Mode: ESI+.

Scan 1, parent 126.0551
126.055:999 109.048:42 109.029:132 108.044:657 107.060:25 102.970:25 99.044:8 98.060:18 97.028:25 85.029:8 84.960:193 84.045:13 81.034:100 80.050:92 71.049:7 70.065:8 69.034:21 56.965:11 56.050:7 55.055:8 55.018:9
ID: Ion formula C6H8NO2+; adduct and structure open. Likely class: Phenols. Elutes at 27 s.

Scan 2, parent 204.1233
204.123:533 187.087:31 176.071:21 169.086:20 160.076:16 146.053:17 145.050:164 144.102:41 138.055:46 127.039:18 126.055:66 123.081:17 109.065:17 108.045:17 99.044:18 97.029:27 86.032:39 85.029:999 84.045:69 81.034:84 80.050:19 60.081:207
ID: Level 3: C9H18NO4 | [M]+ | Acetylcarnitine or isomer | O=C(O)CC(C[N+](C)(C)C)OC(C)=O Lipid shorthand: CAR 2:0. Belongs to Fatty Acyls. Elutes at 29 s.

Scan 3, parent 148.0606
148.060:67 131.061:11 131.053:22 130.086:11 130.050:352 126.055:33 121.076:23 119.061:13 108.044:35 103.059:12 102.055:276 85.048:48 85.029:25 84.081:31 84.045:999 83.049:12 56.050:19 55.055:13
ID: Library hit: glutamic acid; C5H9NO4; [M+H]+; NC(CCC(=O)O)C(=O)O. Belongs to Organic acids and derivatives > Carboxylic acids and derivatives. Elutes at 30 s.

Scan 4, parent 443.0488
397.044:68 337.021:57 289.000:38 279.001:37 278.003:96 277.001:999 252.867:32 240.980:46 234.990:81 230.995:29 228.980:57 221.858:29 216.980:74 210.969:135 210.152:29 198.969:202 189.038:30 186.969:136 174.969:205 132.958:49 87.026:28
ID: No annotation. Elutes at 34 s.

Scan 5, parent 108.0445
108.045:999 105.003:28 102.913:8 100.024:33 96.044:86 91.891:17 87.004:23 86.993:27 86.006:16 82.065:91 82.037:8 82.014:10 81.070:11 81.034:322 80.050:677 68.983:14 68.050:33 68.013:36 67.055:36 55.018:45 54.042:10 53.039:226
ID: Ion formula C6H6NO+; adduct and structure open. Elutes at 34 s.
Ranked candidates: 3-amino-4-hydroxycyclohexa-2,5-dien-1-one, NC1=CC(=O)C=CC1O as [M+H-H2O]+ 0.18; Pyridine-3-carbaldehyde, O=Cc1cccnc1 as [M+H]+ 0.05; other 0.77

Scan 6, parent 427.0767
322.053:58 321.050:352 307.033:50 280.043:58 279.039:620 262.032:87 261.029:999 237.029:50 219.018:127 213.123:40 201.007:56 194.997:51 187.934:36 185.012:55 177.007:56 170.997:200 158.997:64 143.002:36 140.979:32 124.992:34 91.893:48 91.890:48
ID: Not annotated. Elutes at 35 s.

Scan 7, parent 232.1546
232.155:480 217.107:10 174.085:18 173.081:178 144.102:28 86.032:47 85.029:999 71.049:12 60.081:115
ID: Lipid CAR 4:0 (C11H21NO4, [M+H]+), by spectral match. The spectrum gives chain length, not branching or attachment site. (acylcarnitine). Elutes at 39 s.

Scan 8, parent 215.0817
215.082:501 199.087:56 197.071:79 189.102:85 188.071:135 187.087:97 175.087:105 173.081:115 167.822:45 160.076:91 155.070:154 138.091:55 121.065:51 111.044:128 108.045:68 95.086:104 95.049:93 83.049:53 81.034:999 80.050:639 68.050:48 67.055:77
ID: Ion formula C12H11N2O2+; adduct and structure open. Elutes at 39 s.

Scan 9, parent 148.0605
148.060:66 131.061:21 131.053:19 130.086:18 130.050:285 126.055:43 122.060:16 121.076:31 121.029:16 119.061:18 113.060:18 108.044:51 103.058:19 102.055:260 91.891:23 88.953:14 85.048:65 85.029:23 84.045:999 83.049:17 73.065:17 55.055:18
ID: glutamic acid, C5H9NO4, [M+H]+, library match (level 2). SMILES O=C(O)C(N)CCC(=O)O. Belongs to Organic acids and derivatives / Carboxylic acids and derivatives. Elutes at 41 s.

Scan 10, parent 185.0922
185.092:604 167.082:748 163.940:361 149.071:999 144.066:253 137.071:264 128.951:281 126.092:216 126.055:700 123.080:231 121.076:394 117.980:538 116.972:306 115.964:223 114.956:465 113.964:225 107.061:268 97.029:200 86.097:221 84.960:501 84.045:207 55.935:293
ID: Ion formula C8H13N2O3+; adduct and structure open. Elutes at 43 s.
Ranked candidates for C8H12N2O3 [M+H]+: 4-pyrazin-2-ylbutane-1,2,3-triol, OCC(O)C(O)Cc1cnccn1 0.22; 3-[3-(hydroxymethyl)pyrazin-2-yl]propane-1,2-diol, OCc1nccnc1CC(O)CO 0.06; other 0.72

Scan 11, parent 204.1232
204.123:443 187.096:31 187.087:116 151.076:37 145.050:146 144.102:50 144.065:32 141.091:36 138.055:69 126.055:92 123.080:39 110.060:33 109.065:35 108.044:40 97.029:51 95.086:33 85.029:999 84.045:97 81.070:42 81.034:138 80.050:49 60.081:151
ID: Ion formula C9H18NO4+; adduct and structure open. Elutes at 43 s.

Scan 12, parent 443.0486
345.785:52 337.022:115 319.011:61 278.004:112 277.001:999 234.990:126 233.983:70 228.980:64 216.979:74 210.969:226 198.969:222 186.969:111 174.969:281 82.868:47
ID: Unknown. Elutes at 44 s.

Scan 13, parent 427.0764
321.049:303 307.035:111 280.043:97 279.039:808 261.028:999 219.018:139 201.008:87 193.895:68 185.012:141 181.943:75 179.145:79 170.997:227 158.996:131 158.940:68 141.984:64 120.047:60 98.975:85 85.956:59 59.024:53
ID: Not annotated. Elutes at 46 s.

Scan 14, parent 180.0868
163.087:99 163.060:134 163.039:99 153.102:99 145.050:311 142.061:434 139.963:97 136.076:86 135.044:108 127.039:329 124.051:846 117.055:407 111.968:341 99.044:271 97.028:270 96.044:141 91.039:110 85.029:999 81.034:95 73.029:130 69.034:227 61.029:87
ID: Ion formula C6H14NO5+; adduct and structure open. Elutes at 48 s.
Ranked candidates for C6H10O5 [M+NH4]+: 1,6-anhydro-b-glucose, OC1C2COC(O2)C(O)C1O 0.09; 2,5-dioxabicyclo[2.2.2]octane-1,6,8-triol, OC1CC2(O)OCC1OC2O 0.05; other 0.86

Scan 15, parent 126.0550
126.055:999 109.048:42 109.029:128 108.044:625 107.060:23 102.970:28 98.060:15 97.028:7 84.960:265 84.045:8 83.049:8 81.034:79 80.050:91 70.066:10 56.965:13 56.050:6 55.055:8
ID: Ion C6H8NO2+, likely [M+H]+ of C6H7NO2; structure open. Likely class: Phenols. Elutes at 48 s.
Ranked candidates for C6H7NO2 [M+H]+: 4-aminobenzene-1,3-diol, Nc1ccc(O)cc1O 0.06; 4-Aminocatechol, Nc1ccc(O)c(O)c1 0.06; 3-aminobenzene-1,2-diol, Nc1cccc(O)c1O 0.06; 2-aminobenzene-1,3-diol, Nc1c(O)cccc1O 0.05; aminohydroquinone, Nc1cc(O)ccc1O 0.04; other 0.73

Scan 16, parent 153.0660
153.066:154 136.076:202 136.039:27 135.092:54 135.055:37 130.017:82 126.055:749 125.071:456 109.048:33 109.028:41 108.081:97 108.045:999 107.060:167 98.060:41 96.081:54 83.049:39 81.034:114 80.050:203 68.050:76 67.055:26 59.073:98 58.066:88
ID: Ion C7H9N2O2+, likely [M+H]+ of C7H8N2O2; structure open. Elutes at 49 s.

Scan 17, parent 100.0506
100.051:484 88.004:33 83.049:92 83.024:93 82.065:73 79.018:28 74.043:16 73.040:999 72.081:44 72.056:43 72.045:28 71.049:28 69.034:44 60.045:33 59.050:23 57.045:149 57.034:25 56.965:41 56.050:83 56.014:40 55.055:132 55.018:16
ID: Ion C3H6N3O+, likely [M+H]+ of C3H5N3O; structure open. Elutes at 50 s.
Ranked candidates for C3H5N3O [M+H]+: cyanomethylurea, N#CCNC(N)=O 0.13; 5-amino-1H-imidazol-4-ol, Nc1[nH]cnc1O 0.07; N=C1OC(=N)C1N (in silico) 0.06; 4-amino-1,3-dihydroimidazol-2-one, Nc1c[nH]c(=O)[nH]1 0.05; 2,5-dihydro-1H-1,3,5-triazin-6-one, O=C1NC=NCN1 0.05; other 0.64

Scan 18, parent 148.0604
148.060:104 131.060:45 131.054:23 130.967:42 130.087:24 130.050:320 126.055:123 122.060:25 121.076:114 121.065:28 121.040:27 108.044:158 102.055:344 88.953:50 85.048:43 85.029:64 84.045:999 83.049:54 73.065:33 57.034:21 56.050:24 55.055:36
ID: Best structure, with high confidence: glutamic acid, NC(CCC(=O)O)C(=O)O (C5H9NO4, [M+H]+). Likely class: Carboxylic acids and derivatives. Elutes at 54 s.
Ranked candidates for C5H9NO4 [M+H]+: glutamic acid, NC(CCC(=O)O)C(=O)O 0.90; other 0.10

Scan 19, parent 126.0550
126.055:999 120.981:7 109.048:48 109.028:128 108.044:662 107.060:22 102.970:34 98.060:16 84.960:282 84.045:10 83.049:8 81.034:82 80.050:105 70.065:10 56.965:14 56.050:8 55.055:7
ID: Ion C6H8NO2+, likely [M+H]+ of C6H7NO2; structure open. Likely class: Phenols. Elutes at 59 s.
Ranked candidates for C6H7NO2 [M+H]+: 4-aminobenzene-1,3-diol, Nc1ccc(O)cc1O 0.06; 4-Aminocatechol, Nc1ccc(O)c(O)c1 0.06; 3-aminobenzene-1,2-diol, Nc1cccc(O)c1O 0.06; 2-aminobenzene-1,3-diol, Nc1c(O)cccc1O 0.05; aminohydroquinone, Nc1cc(O)ccc1O 0.04; other 0.73

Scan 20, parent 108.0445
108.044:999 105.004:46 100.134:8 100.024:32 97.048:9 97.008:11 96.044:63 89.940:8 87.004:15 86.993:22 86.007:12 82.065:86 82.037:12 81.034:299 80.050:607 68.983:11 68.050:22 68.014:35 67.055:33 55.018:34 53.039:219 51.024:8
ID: Ion formula C6H6NO+; adduct and structure open. Elutes at 61 s.
Ranked candidates: 3-amino-4-hydroxycyclohexa-2,5-dien-1-one, NC1=CC(=O)C=CC1O as [M+H-H2O]+ 0.09; Pyridine-3-carbaldehyde, O=Cc1cccnc1 as [M+H]+ 0.05; other 0.86

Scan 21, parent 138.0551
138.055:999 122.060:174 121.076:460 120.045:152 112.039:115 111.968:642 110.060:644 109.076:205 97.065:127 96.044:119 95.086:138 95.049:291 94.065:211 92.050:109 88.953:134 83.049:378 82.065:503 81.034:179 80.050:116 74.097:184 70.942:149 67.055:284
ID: Ion formula C7H8NO2+; adduct and structure open. Elutes at 65 s.

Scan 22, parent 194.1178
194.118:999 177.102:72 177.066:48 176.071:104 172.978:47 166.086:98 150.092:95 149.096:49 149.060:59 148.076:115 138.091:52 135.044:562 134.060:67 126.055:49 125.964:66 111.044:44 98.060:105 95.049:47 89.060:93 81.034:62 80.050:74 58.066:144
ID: Ion formula C11H16NO2+; adduct and structure open. Elutes at 69 s.

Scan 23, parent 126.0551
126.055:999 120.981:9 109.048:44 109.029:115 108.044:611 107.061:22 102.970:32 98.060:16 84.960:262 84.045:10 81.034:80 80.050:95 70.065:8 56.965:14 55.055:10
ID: Ion C6H8NO2+, likely [M+H]+ of C6H7NO2; structure open. Likely class: Phenols. Elutes at 70 s.
Ranked candidates for C6H7NO2 [M+H]+: 4-aminobenzene-1,3-diol, Nc1ccc(O)cc1O 0.11; 4-Aminocatechol, Nc1ccc(O)c(O)c1 0.11; 3-aminobenzene-1,2-diol, Nc1cccc(O)c1O 0.07; 2-aminobenzene-1,3-diol, Nc1c(O)cccc1O 0.05; aminohydroquinone, Nc1cc(O)ccc1O 0.04; other 0.62

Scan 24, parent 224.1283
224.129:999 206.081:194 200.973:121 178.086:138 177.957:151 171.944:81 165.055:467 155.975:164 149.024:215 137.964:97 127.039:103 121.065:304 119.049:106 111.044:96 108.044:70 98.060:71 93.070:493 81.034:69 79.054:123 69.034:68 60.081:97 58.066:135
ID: Ion formula C12H18NO3+; adduct and structure open. Elutes at 71 s.

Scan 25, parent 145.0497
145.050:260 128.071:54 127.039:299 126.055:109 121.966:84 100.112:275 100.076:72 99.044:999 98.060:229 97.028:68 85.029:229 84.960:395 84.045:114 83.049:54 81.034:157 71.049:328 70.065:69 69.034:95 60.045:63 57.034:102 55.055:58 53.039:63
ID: Ion formula C6H9O4+; adduct and structure open. Elutes at 72 s.

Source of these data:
Sample origin: Homo sapiens
Acquired on: Q Exactive
Material: human milk
